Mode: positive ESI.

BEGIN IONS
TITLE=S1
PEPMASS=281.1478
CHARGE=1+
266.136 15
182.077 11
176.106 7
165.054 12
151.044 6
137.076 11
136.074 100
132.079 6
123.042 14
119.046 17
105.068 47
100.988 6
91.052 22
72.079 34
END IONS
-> Likely formula C14H20N2O4 ([M+H]+, ion C14H21N2O4+). Estimated probability 0.94. tR 0.7 min.

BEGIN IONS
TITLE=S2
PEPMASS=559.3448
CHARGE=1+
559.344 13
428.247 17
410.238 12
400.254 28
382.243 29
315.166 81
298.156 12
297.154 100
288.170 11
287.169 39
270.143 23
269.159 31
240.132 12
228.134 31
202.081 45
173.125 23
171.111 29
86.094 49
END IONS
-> Likely formula C25H46N6O8 ([M+H]+, ion C25H47N6O8+). Estimated probability 0.94. tR 3.4 min.

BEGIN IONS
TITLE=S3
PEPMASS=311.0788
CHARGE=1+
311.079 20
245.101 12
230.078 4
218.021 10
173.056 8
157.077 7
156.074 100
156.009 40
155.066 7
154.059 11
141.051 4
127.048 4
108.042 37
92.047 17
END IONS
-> Neutral formula C12H14N4O4S ([M+H]+); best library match Sulfadoxine, SMILES COc1ncnc(NS(=O)(=O)c2ccc(N)cc2)c1OC. Alternative with the same formula: Sulfadimethoxine (COc1cc(NS(=O)(=O)c2ccc(N)cc2)nc(OC)n1). Compound class: Benzenoids > Benzene and substituted derivatives. tR 3.9 min.

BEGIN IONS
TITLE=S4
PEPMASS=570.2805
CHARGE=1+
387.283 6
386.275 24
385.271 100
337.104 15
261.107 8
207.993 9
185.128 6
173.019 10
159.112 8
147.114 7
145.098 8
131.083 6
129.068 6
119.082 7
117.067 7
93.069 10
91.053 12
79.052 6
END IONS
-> [M+H]+ of C28H44NO9P. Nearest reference: LPS 22:6; the fit is partial. tR 6.1 min.

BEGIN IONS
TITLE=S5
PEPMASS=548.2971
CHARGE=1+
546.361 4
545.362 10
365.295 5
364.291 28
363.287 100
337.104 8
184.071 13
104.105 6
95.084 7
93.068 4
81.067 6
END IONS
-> Composition C26H47NO9P+; not identified further. Likely class: Glycerophospholipids. Estimated probability 0.98. tR 6.3 min.

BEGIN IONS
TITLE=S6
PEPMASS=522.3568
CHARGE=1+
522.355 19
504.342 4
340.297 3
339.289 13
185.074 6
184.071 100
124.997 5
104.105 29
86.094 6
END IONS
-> Composition C26H53NO7P+; not identified further. Likely class: Glycerophospholipids. Estimated probability 1.00. tR 6.7 min.

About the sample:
Organism or sample type: Homo sapiens
Mass spectrometer: maXis
Preparation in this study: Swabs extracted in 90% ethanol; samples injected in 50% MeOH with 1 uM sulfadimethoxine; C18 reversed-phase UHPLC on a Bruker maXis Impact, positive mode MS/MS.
Run details: clinical group: pregnant; method: C18 RP-UHPLC, positive, Bruker maXis Impact; treatment: after probiotic supplement; material: vaginal swab
Study: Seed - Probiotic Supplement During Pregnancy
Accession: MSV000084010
